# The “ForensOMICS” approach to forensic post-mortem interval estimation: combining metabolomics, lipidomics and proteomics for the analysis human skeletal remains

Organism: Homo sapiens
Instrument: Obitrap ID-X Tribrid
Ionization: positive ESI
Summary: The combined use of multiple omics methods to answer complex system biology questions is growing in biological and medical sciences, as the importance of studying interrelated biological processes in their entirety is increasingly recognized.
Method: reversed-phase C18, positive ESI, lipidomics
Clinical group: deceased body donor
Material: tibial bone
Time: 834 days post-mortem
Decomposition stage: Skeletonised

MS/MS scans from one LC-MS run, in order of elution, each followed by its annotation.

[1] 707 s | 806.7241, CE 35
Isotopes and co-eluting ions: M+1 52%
535.4728, 1.00 "C34H63O4+"
533.4564, 0.33 "C34H61O4+"
547.4728, 0.31 "C35H63O4+"
507.4417, 0.31 "C32H59O4+"
561.4887, 0.30 "C36H65O4+"
521.4577, 0.27 "C33H61O4+"
549.4876, 0.18 "C35H65O4+"
509.4571, 0.17 "C32H61O4+"
563.5027, 0.13 "C36H67O4+"
121.1011, 0.09 "C9H13+"
95.0855, 0.09 "C7H11+"
575.5052, 0.08 "C37H67O4+"
109.1011, 0.08 "C8H13+"
519.4420, 0.07 "C33H59O4+"
123.1169, 0.06 "C9H15+"
788.7772, 0.06
693.5786, 0.06
299.2582, 0.06 "C18H35O3+"
545.7301, 0.05
380.9256, 0.05
237.2219, 0.05 "C16H29O+"
693.4370, 0.05
97.1010, 0.05 "C7H13+"
149.1328, 0.04 "C11H17+"
265.2733, 0.04
93.0696, 0.04 "C7H9+"
137.1322, 0.04 "C10H17+"
135.1165, 0.04 "C10H15+"
171.9488, 0.04
117.8959, 0.03
Assignment: triacylglycerol; TG 47:2; C50H92O6; [M+NH4]+.

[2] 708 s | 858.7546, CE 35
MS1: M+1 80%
561.4877, 1.00 "C36H65O4+"
599.5038, 0.40 "C39H67O4+"
587.5037, 0.29 "C38H67O4+"
573.4879, 0.25 "C37H65O4+"
95.0854, 0.13 "C7H11+"
559.4720, 0.11 "C36H63O4+"
133.0857, 0.09
841.7272, 0.08 "C54H97O6+ (loss of NH3)"
109.1010, 0.07 "C8H13+"
263.2375, 0.06 "C18H31O+"
123.1168, 0.05 "C9H15+"
93.0697, 0.05 "C7H9+"
107.0854, 0.05 "C8H11+"
121.1009, 0.05 "C9H13+"
177.1124, 0.05
585.4871, 0.04 "C38H65O4+"
601.5226, 0.04
399.7835, 0.04
550.5059, 0.04
588.1978, 0.04
299.2600, 0.04
728.3626, 0.04
211.9177, 0.03
97.1011, 0.03
401.1120, 0.03
413.4821, 0.03
135.1166, 0.03
312.9923, 0.03
Assignment: [M+NH4]+ of TG 51:4, C54H96O6 (rule-based lipid annotation). Only the total of carbons and double bonds is known.

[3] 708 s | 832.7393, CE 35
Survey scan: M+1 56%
561.4881, 1.00 "C36H65O4+"
535.4729, 0.97 "C34H63O4+"
573.4881, 0.59 "C37H65O4+"
547.4732, 0.50 "C35H63O4+"
533.4557, 0.34 "C34H61O4+"
575.5041, 0.32 "C37H67O4+"
133.0859, 0.27
589.5188, 0.24 "C38H69O4+"
587.5035, 0.21 "C38H67O4+"
95.0854, 0.20 "C7H11+"
559.4733, 0.19 "C36H63O4+"
109.1012, 0.17 "C8H13+"
89.0596, 0.14
121.1011, 0.13 "C9H13+"
135.1167, 0.12 "C10H15+"
537.4865, 0.10 "C34H65O4+"
177.1125, 0.09
137.1325, 0.09 "C10H17+"
601.5189, 0.08 "C39H69O4+"
93.0698, 0.08 "C7H9+"
97.1012, 0.08 "C7H13+"
545.4572, 0.08 "C35H61O4+"
355.8156, 0.08
123.1169, 0.08 "C9H15+"
237.2211, 0.07 "C16H29O+"
440.2099, 0.07
339.2913, 0.07
107.0854, 0.06 "C8H11+"
116.9716, 0.06
134.9572, 0.05
181.2304, 0.05
91.0541, 0.04 "C7H7+"
Assignment: triacylglycerol; TG 49:3; C52H94O6; [M+NH4]+.

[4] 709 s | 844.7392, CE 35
523.4726, 1.00 "C33H63O4+"
573.4877, 0.45 "C37H65O4+"
547.4714, 0.39 "C35H63O4+"
575.5031, 0.38 "C37H67O4+"
599.5021, 0.33 "C39H67O4+"
571.4714, 0.32 "C37H63O4+"
603.5347, 0.29 "C39H71O4+"
121.1012, 0.26 "C9H13+"
545.4559, 0.25 "C35H61O4+"
577.5222, 0.22
95.0855, 0.22 "C7H11+"
133.0857, 0.21
694.3492, 0.19
89.0595, 0.19
417.7415, 0.18
321.1454, 0.16
680.7820, 0.15
376.9517, 0.15
194.9895, 0.14
109.1011, 0.14 "C8H13+"
167.9201, 0.13
143.9324, 0.12
Assignment: Likely formula C53H94O6 ([M+NH4]+, ion C53H98NO6+). Likely class: Glycerolipids. Confidence 1.00.

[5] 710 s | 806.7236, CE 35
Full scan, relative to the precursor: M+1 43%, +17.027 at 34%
535.4725, 1.00 "C34H63O4+"
549.4881, 0.37 "C35H65O4+"
521.4570, 0.24 "C33H61O4+"
547.4730, 0.23 "C35H63O4+"
533.4573, 0.18 "C34H61O4+"
563.5037, 0.17 "C36H67O4+"
95.0855, 0.15 "C7H11+"
121.1011, 0.14 "C9H13+"
509.4580, 0.14 "C32H61O4+"
507.4410, 0.14 "C32H59O4+"
561.4879, 0.13 "C36H65O4+"
135.1168, 0.08 "C10H15+"
264.2692, 0.07 "C18H34N+"
299.2578, 0.07 "C18H35O3+"
219.2113, 0.07 "C16H27+"
311.2579, 0.06 "C19H35O3+"
109.1010, 0.06 "C8H13+"
265.2704, 0.06
313.2723, 0.06
111.0804, 0.06 "C7H11O+"
721.2570, 0.06
237.2217, 0.05 "C16H29O+"
671.8995, 0.05
97.1013, 0.05 "C7H13+"
186.9725, 0.05
123.1167, 0.05 "C9H15+"
402.1654, 0.05
179.9384, 0.05
188.1720, 0.04
133.0861, 0.04
149.1324, 0.04
121.8660, 0.03
Assignment: Lipid: TG 47:2 (C50H92O6, [M+NH4]+).

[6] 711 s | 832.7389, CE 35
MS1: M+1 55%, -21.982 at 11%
561.4885, 1.00 "C36H65O4+"
575.5033, 0.53 "C37H67O4+"
535.4722, 0.48 "C34H63O4+"
573.4885, 0.42 "C37H65O4+"
533.4565, 0.39 "C34H61O4+"
547.4720, 0.36 "C35H63O4+"
559.4724, 0.33 "C36H63O4+"
133.0858, 0.30
537.4869, 0.24 "C34H65O4+"
589.5206, 0.24 "C38H69O4+"
95.0854, 0.17 "C7H11+"
89.0596, 0.16
563.5010, 0.16
587.5046, 0.15 "C38H67O4+"
815.6090, 0.12
97.1012, 0.12 "C7H13+"
121.1012, 0.12 "C9H13+"
549.4888, 0.11 "C35H65O4+"
264.2678, 0.11 "C18H34N+"
135.1168, 0.11 "C10H15+"
109.1010, 0.10 "C8H13+"
545.4547, 0.09 "C35H61O4+"
311.2587, 0.09 "C19H35O3+"
313.3103, 0.09 "C20H41O2+"
512.3387, 0.08
339.2914, 0.08
668.3855, 0.08
93.0698, 0.08 "C7H9+"
329.9300, 0.07
261.2207, 0.07 "C18H29O+"
605.2320, 0.07
266.9799, 0.07
211.9789, 0.07
208.8806, 0.06
236.1736, 0.06
145.0866, 0.06 "C7H13O3+"
Assignment: [M+NH4]+ of TG 49:3, C52H94O6 (rule-based lipid annotation).

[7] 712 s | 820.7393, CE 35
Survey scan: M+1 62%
549.4880, 1.00 "C35H65O4+"
547.4726, 0.34 "C35H63O4+"
521.4570, 0.11 "C33H61O4+"
95.0853, 0.08 "C7H11+"
575.5030, 0.07 "C37H67O4+"
109.1010, 0.03
Assignment: Level 3: TG 48:2 | C51H94O6 | [M+NH4]+.

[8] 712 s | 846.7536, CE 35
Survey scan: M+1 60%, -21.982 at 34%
575.5035, 1.00 "C37H67O4+"
547.4724, 0.60 "C35H63O4+"
95.0853, 0.08 "C7H11+"
121.1010, 0.06 "C9H13+"
135.1166, 0.05 "C10H15+"
97.1011, 0.04 "C7H13+"
549.4872, 0.04 "C35H65O4+"
237.2211, 0.04
828.7549, 0.03
123.1166, 0.03
93.0697, 0.03
283.2634, 0.03
Assignment: [M+NH4]+ of TG 50:3, C53H96O6 (rule-based lipid annotation).

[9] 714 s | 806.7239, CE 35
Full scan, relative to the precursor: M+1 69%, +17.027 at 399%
535.4731, 1.00 "C34H63O4+"
549.4880, 0.60 "C35H65O4+"
550.5557, 0.43 "C36H72NO2+"
533.4575, 0.36 "C34H61O4+"
563.5055, 0.27
521.4575, 0.27 "C33H61O4+"
547.4730, 0.25 "C35H63O4+"
509.4558, 0.25 "C32H61O4+"
788.7842, 0.20
522.5267, 0.18
121.1010, 0.16 "C9H13+"
95.0854, 0.14 "C7H11+"
577.5192, 0.14 "C37H69O4+"
800.1656, 0.14
729.7734, 0.13
467.0497, 0.13
451.4664, 0.13
516.7823, 0.12
211.8245, 0.12
206.8405, 0.11
221.9222, 0.11
109.1011, 0.11 "C8H13+"
166.1658, 0.11
161.0118, 0.10
105.0344, 0.09 "C7H5O+"
97.1012, 0.08 "C7H13+"
89.0596, 0.08
108.0164, 0.07
Assignment: The ion is C50H96NO6+. Likely class: Glycerolipids. Confidence 0.99.

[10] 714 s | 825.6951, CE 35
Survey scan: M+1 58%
825.6943, 1.00 "C51H94NaO6+ (precursor)"
571.4699, 0.05
549.4880, 0.03 "C35H65O4+"
95.0853, 0.02 "C7H11+"
569.4555, 0.01 "C35H62NaO4+"
121.1010, 0.01 "C9H13+"
521.4550, 0.01
109.1009, 0.01 "C8H13+"
543.4384, 0.01 "C33H60NaO4+"
107.0854, 0.01 "C8H11+"
597.4859, 0.01 "C37H66NaO4+"
547.4709, 0.01
163.1477, 0.01 "C12H19+"
149.1321, 0.01 "C11H17+"
745.5789, 0.01
Assignment: Likely formula C51H94O6 ([M+Na]+, ion C51H94NaO6+). Confidence 0.92.

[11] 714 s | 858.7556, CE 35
559.4712, 1.00 "C36H63O4+"
561.4861, 0.97 "C36H65O4+"
599.5029, 0.94 "C39H67O4+"
563.5052, 0.81 "C36H67O4+"
133.0858, 0.75
573.4877, 0.53 "C37H65O4+"
585.4890, 0.48 "C38H65O4+"
601.5207, 0.46 "C39H69O4+"
587.5027, 0.34 "C38H67O4+"
95.0854, 0.31 "C7H11+"
394.8853, 0.31
697.5148, 0.30
742.5326, 0.27
386.9550, 0.27
667.4034, 0.26
275.8342, 0.26
117.0908, 0.25 "C6H13O2+"
298.9314, 0.24
177.1123, 0.24
290.3584, 0.24
220.1199, 0.24
220.7731, 0.23
181.9079, 0.22
121.1010, 0.22 "C9H13+"
184.1803, 0.21
196.8937, 0.21
117.0952, 0.20
97.1010, 0.20 "C7H13+"
130.9762, 0.20
109.1010, 0.19 "C8H13+"
149.9217, 0.18
Assignment: Likely formula C54H96O6 ([M+NH4]+, ion C54H100NO6+). Likely class: Glycerolipids. Confidence 0.99.

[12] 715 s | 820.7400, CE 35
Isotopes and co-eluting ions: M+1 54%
549.4883, 1.00 "C35H65O4+"
547.4728, 0.40 "C35H63O4+"
521.4573, 0.39 "C33H61O4+"
575.5038, 0.18 "C37H67O4+"
603.5350, 0.08 "C39H71O4+"
95.0854, 0.07 "C7H11+"
577.5193, 0.05 "C37H69O4+"
109.1011, 0.05 "C8H13+"
237.2213, 0.04
121.1011, 0.04
135.1168, 0.04
97.1011, 0.04
Assignment: triacylglycerol; TG 48:2; C51H94O6; [M+NH4]+.

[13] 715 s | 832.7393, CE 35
561.4883, 1.00 "C36H65O4+"
535.4724, 0.73 "C34H63O4+"
533.4565, 0.58 "C34H61O4+"
575.5051, 0.57 "C37H67O4+"
547.4733, 0.45 "C35H63O4+"
133.0858, 0.45
89.0596, 0.43
559.4707, 0.29 "C36H63O4+"
95.0854, 0.27 "C7H11+"
815.6093, 0.27
589.5198, 0.27 "C38H69O4+"
121.1013, 0.21 "C9H13+"
335.9415, 0.21
216.0154, 0.20
226.2804, 0.19
97.1012, 0.17 "C7H13+"
109.1006, 0.16 "C8H13+"
127.0730, 0.13
136.9431, 0.12
96.0328, 0.10
Assignment: Best ion formula, uncertain: C52H98NO6+.

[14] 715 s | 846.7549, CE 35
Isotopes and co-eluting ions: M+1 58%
575.5035, 1.00 "C37H67O4+"
547.4725, 0.80 "C35H63O4+"
603.5349, 0.11 "C39H71O4+"
95.0853, 0.06 "C7H11+"
121.1010, 0.06 "C9H13+"
135.1166, 0.05 "C10H15+"
549.4882, 0.05 "C35H65O4+"
109.1009, 0.04 "C8H13+"
237.2212, 0.04
97.1010, 0.03
Assignment: [M+NH4]+ of TG 50:3, C53H96O6 (rule-based lipid annotation).

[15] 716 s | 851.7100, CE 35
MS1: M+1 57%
851.7098, 1.00 "C53H96NaO6+ (precursor)"
597.4849, 0.03 "C37H66NaO4+"
575.5038, 0.03 "C37H67O4+"
569.4537, 0.02 "C35H62NaO4+"
547.4724, 0.02 "C35H63O4+"
95.0853, 0.01 "C7H11+"
109.1010, 0.01 "C8H13+"
121.1011, 0.01 "C9H13+"
603.5332, 0.01
732.7085, 0.01
212.9333, 0.01
212.9225, 0.01
Assignment: Likely formula C53H96O6 ([M+Na]+, ion C53H96NaO6+). Likely class: Glycerolipids. Confidence 0.92.

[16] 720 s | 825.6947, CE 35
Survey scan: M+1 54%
825.6946, 1.00 "C51H94NaO6+ (precursor)"
547.4717, 0.03 "C35H63O4+"
569.4544, 0.02 "C35H62NaO4+"
549.4861, 0.02
571.4691, 0.02 "C35H64NaO4+"
95.0854, 0.01 "C7H11+"
543.4396, 0.01
521.4551, 0.01
597.4837, 0.01 "C37H66NaO4+"
109.1009, 0.01 "C8H13+"
575.5057, 0.01
121.1010, 0.01 "C9H13+"
523.4722, 0.01 "C33H63O4+"
613.4329, 0.01
259.7951, 0.01
Assignment: Likely formula C51H94O6 ([M+Na]+, ion C51H94NaO6+). Confidence 0.96.

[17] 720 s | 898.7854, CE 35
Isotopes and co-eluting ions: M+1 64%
601.5192, 1.00 "C39H69O4+"
599.5038, 0.57 "C39H67O4+"
95.0853, 0.09 "C7H11+"
881.7590, 0.07 "C57H101O6+ (loss of NH3)"
263.2370, 0.06 "C18H31O+"
109.1010, 0.05 "C8H13+"
121.1010, 0.04
135.1167, 0.04
93.0697, 0.03
Assignment: triacylglycerol; TG 54:5; C57H100O6; [M+NH4]+.

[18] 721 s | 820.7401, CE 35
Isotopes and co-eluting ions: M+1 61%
547.4726, 1.00 "C35H63O4+"
549.4880, 0.61 "C35H65O4+"
575.5035, 0.58 "C37H67O4+"
521.4568, 0.58 "C33H61O4+"
523.4724, 0.57 "C33H63O4+"
577.5192, 0.24 "C37H69O4+"
95.0853, 0.13 "C7H11+"
603.5351, 0.10 "C39H71O4+"
109.1009, 0.07 "C8H13+"
123.1166, 0.05 "C9H15+"
121.1008, 0.05 "C9H13+"
135.1165, 0.04 "C10H15+"
97.1009, 0.03
313.2733, 0.03
519.4412, 0.03
Assignment: [M+NH4]+ of TG 48:2, C51H94O6 (rule-based lipid annotation). Only the total of carbons and double bonds is known.
